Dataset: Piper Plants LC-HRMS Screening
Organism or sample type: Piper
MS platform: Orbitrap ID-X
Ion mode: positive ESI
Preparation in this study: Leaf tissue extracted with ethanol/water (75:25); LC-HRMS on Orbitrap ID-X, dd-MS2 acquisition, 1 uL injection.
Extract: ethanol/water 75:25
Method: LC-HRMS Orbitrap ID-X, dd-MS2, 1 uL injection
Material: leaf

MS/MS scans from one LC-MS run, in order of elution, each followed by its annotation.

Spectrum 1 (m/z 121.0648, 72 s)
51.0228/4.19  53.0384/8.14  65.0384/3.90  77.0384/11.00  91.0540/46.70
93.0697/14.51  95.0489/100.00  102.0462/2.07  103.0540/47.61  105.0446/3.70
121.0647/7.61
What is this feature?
Composition C8H9O+; not identified further.
Assigned peaks: 51.0228 C4H3+ (loss of C4H6O); 53.0384 C4H5+ (loss of C4H4O); 77.0384 C6H5+ (loss of C2H4O); 91.0540 C7H7+ (loss of CH2O); 93.0697 C7H9+ (loss of CO); 95.0489 C6H7O+ (loss of C2H2); 103.0540 C8H7+ (loss of H2O); 121.0647 C8H9O+ precursor

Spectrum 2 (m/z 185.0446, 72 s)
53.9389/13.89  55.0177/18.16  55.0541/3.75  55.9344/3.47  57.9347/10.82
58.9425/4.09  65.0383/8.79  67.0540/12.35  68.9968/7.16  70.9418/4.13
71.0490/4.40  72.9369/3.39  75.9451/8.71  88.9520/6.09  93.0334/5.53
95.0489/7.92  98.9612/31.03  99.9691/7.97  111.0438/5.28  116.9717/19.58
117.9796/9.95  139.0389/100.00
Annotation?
Likely formula C8H8O5 ([M+H]+, ion C8H9O5+).
Assigned peaks: 55.0177 C3H3O+ (loss of C5H6O4); 65.0383 C5H5+ (loss of C3H4O5); 67.0540 C5H7+ (loss of C3H2O5); 68.9968 C3HO2+ (loss of C5H8O3); 71.0490 C4H7O+ (loss of C4H2O4); 93.0334 C6H5O+ (loss of C2H4O4); 95.0489 C6H7O+ (loss of C2H2O4); 111.0438 C6H7O2+ (loss of C2H2O3); 139.0389 C7H7O3+ (loss of CH2O2)

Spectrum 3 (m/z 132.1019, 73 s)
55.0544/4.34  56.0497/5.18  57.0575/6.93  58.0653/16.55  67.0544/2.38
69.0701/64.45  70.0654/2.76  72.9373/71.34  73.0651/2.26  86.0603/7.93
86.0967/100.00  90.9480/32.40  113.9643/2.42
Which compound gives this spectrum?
Likely formula C6H13NO2 ([M+H]+, ion C6H14NO2+).
Assigned peaks: 55.0544 C4H7+ (loss of C2H7NO2); 56.0497 C3H6N+ (loss of C3H8O2); 58.0653 C3H8N+ (loss of C3H6O2); 69.0701 C5H9+ (loss of CH5NO2); 86.0603 C4H8NO+ (loss of C2H6O); 86.0967 C5H12N+ (loss of CH2O2)
Chance of each structure for C6H13NO2 [M+H]+: 32% Leucine, CC(C)CC(N)C(=O)O; 14% Isoleucine, CCC(C)C(N)C(=O)O; 54% none of these

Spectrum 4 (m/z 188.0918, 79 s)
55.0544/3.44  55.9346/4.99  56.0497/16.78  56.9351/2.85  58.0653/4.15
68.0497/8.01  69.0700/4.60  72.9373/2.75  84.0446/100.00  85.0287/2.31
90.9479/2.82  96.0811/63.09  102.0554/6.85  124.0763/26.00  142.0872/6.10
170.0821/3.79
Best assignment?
Likely formula C8H13NO4 ([M+H]+, ion C8H14NO4+).
Assigned peaks: 56.0497 C3H6N+ (loss of C5H8O4); 58.0653 C3H8N+ (loss of C5H6O4); 68.0497 C4H6N+ (loss of C4H8O4); 69.0700 C5H9+ (loss of C3H5NO4); 84.0446 C4H6NO+ (loss of C4H8O3); 96.0811 C6H10N+ (loss of C2H4O4); 102.0554 C4H8NO2+ (loss of C4H6O2); 124.0763 C7H10NO+ (loss of CH2O2 + H2O)
Chance of each structure for C8H13NO4 [M+H]+: 12% 2-(cyclopropylamino)pentanedioic acid, O=C(O)CCC(NC1CC1)C(=O)O; 8% 2-(prop-2-enylamino)pentanedioic acid, C=CCNC(CCC(=O)O)C(=O)O; 5% 1-(2-hydroxypropyl)-5-oxopyrrolidine-2-carboxylic acid, CC(O)CN1C(=O)CCC1C(=O)O; 75% none of these

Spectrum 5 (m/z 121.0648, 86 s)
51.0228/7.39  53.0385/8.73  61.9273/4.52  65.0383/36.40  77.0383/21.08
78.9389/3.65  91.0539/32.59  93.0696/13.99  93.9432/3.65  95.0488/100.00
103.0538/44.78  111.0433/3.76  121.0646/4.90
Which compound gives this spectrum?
Composition C8H9O+; not identified further.
Assigned peaks: 51.0228 C4H3+ (loss of C4H6O); 53.0385 C4H5+ (loss of C4H4O); 65.0383 C5H5+ (loss of C3H4O); 77.0383 C6H5+ (loss of C2H4O); 91.0539 C7H7+ (loss of CH2O); 93.0696 C7H9+ (loss of CO); 95.0488 C6H7O+ (loss of C2H2); 103.0538 C8H7+ (loss of H2O); 121.0646 C8H9O+ precursor

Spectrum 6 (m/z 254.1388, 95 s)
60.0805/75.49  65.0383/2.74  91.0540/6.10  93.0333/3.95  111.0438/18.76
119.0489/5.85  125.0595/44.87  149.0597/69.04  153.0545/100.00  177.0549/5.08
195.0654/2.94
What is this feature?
Composition C13H20NO4+; not identified further.
Assigned peaks: 60.0805 C3H10N+ (loss of C10H10O4); 91.0540 C7H7+ (loss of C6H13NO4); 111.0438 C6H7O2+ (loss of C7H13NO2); 119.0489 C8H7O+ (loss of C5H13NO3); 125.0595 C7H9O2+ (loss of C6H11NO2); 149.0597 C9H9O2+ (loss of C4H11NO2); 153.0545 C8H9O3+ (loss of C5H11NO); 177.0549 C10H9O3+ (loss of C3H11NO)

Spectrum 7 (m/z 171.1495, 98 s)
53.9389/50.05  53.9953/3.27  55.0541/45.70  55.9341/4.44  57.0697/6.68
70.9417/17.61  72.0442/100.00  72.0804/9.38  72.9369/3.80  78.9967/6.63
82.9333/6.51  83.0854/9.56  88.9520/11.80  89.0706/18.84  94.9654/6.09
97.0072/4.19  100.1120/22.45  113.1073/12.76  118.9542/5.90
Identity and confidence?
Likely formula C9H18N2O ([M+H]+, ion C9H19N2O+).
Assigned peaks: 55.0541 C4H7+ (loss of C5H12N2O); 57.0697 C4H9+ (loss of C5H10N2O); 72.0442 C3H6NO+ (loss of C6H13N); 72.0804 C4H10N+ (loss of C5H9NO); 83.0854 C6H11+ (loss of C3H8N2O); 89.0706 C3H9N2O+ (loss of C6H10); 100.1120 C6H14N+ (loss of C3H5NO); 113.1073 C6H13N2+ (loss of C3H6O)
Chance of each structure for C9H18N2O [M+H]+: 20% 3-Cyclohexyl-1,1-dimethylurea, CN(C)C(=O)NC1CCCCC1; 80% none of these

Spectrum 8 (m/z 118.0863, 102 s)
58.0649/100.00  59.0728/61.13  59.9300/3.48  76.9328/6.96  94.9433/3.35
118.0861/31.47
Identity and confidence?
Composition C5H12NO2+; not identified further.
Assigned peaks: 58.0649 C3H8N+ (loss of C2H4O2); 118.0861 C5H12NO2+ precursor

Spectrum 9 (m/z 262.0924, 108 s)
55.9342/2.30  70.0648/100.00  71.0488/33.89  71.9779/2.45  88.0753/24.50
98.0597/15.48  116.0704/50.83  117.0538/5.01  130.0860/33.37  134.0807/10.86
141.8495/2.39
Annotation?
Composition C10H16NO7+; not identified further.
Assigned peaks: 70.0648 C4H8N+ (loss of C6H8O7); 71.0488 C4H7O+ (loss of C6H9NO6); 88.0753 C4H10NO+ (loss of C6H6O6); 98.0597 C5H8NO+ (loss of C5H8O6); 116.0704 C5H10NO2+ (loss of C5H6O5); 117.0538 C5H9O3+ (loss of C5H7NO4); 130.0860 C6H12NO2+ (loss of C4H4O5); 134.0807 C5H12NO3+ (loss of C5H4O4)

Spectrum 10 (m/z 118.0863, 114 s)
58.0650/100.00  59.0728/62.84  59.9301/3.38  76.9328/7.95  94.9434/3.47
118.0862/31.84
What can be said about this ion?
Composition C5H12NO2+; not identified further.
Assigned peaks: 58.0650 C3H8N+ (loss of C2H4O2); 118.0862 C5H12NO2+ precursor

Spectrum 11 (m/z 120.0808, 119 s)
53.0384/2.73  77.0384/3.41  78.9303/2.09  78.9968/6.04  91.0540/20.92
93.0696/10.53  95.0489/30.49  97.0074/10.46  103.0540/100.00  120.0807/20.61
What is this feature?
Composition C8H10N+; not identified further.
Assigned peaks: 91.0540 C7H7+ (loss of CH3N); 93.0696 C7H9+ (loss of HCN); 103.0540 C8H7+ (loss of NH3); 120.0807 C8H10N+ precursor

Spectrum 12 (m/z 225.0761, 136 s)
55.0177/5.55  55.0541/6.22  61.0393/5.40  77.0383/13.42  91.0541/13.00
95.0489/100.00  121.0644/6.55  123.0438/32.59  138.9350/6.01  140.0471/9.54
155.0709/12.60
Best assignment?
Likely formula C11H12O5 ([M+H]+, ion C11H13O5+).
Assigned peaks: 55.0177 C3H3O+ (loss of C8H10O4); 55.0541 C4H7+ (loss of C7H6O5); 77.0383 C6H5+ (loss of C5H8O5); 91.0541 C7H7+ (loss of C4H6O5); 95.0489 C6H7O+ (loss of C5H6O4); 121.0644 C8H9O+ (loss of C3H4O4); 123.0438 C7H7O2+ (loss of C4H6O3); 155.0709 C8H11O3+ (loss of C3H2O2)
Chance of each structure for C11H12O5 [M+H]+: 30% COc1cc(C=O)cc(OC)c1OC(C)=O; 70% none of these

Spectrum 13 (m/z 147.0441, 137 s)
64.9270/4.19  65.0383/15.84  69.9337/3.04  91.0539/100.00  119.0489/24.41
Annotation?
Composition C9H7O2+; not identified further.
Assigned peaks: 65.0383 C5H5+ (loss of C4H2O2); 91.0539 C7H7+ (loss of C2O2); 119.0489 C8H7O+ (loss of CO)

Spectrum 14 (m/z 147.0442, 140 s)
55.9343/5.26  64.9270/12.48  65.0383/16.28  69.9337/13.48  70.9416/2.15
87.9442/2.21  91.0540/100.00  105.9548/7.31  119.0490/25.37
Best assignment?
Composition C9H7O2+; not identified further.
Assigned peaks: 65.0383 C5H5+ (loss of C4H2O2); 91.0540 C7H7+ (loss of C2O2); 119.0490 C8H7O+ (loss of CO)

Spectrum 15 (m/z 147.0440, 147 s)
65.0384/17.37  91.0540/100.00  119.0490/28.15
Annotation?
Composition C9H7O2+; not identified further.
Assigned peaks: 65.0384 C5H5+ (loss of C4H2O2); 91.0540 C7H7+ (loss of C2O2); 119.0490 C8H7O+ (loss of CO)

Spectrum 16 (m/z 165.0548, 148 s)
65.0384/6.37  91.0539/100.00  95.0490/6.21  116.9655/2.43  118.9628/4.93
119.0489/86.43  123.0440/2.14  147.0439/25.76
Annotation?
Composition C9H9O3+; not identified further.
Assigned peaks: 65.0384 C5H5+ (loss of C4H4O3); 91.0539 C7H7+ (loss of C2H2O3); 95.0490 C6H7O+ (loss of C3H2O2); 119.0489 C8H7O+ (loss of CH2O2); 147.0439 C9H7O2+ (loss of H2O)

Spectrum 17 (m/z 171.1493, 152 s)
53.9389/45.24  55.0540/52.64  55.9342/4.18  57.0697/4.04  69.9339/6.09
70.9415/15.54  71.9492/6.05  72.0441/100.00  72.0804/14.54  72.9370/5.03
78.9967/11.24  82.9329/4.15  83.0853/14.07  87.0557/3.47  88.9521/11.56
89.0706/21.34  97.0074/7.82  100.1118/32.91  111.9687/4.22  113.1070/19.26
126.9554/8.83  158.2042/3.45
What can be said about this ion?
Likely formula C9H18N2O ([M+H]+, ion C9H19N2O+).
Assigned peaks: 55.0540 C4H7+ (loss of C5H12N2O); 57.0697 C4H9+ (loss of C5H10N2O); 72.0441 C3H6NO+ (loss of C6H13N); 72.0804 C4H10N+ (loss of C5H9NO); 83.0853 C6H11+ (loss of C3H8N2O); 89.0706 C3H9N2O+ (loss of C6H10); 100.1118 C6H14N+ (loss of C3H5NO); 113.1070 C6H13N2+ (loss of C3H6O)
Chance of each structure for C9H18N2O [M+H]+: 31% 3-Cyclohexyl-1,1-dimethylurea, CN(C)C(=O)NC1CCCCC1; 69% none of these

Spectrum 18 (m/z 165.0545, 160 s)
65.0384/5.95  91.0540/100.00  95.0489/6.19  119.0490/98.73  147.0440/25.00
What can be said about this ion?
Composition C9H9O3+; not identified further.
Assigned peaks: 65.0384 C5H5+ (loss of C4H4O3); 91.0540 C7H7+ (loss of C2H2O3); 95.0489 C6H7O+ (loss of C3H2O2); 119.0490 C8H7O+ (loss of CH2O2); 147.0440 C9H7O2+ (loss of H2O)

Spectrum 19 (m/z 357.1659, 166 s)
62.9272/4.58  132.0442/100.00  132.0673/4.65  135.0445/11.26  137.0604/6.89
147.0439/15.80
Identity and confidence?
Not annotated.

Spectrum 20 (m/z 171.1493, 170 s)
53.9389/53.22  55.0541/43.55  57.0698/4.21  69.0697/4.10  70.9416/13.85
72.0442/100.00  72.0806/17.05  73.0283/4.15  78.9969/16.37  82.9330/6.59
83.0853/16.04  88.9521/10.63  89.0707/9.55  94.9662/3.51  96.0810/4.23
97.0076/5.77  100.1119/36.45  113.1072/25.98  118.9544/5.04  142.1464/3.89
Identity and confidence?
Likely formula C9H18N2O ([M+H]+, ion C9H19N2O+).
Assigned peaks: 55.0541 C4H7+ (loss of C5H12N2O); 57.0698 C4H9+ (loss of C5H10N2O); 69.0697 C5H9+ (loss of C4H10N2O); 72.0442 C3H6NO+ (loss of C6H13N); 72.0806 C4H10N+ (loss of C5H9NO); 83.0853 C6H11+ (loss of C3H8N2O); 89.0707 C3H9N2O+ (loss of C6H10); 96.0810 C6H10N+ (loss of C3H9NO); 100.1119 C6H14N+ (loss of C3H5NO); 113.1072 C6H13N2+ (loss of C3H6O)
Chance of each structure for C9H18N2O [M+H]+: 13% 3-Cyclohexyl-1,1-dimethylurea, CN(C)C(=O)NC1CCCCC1; 87% none of these
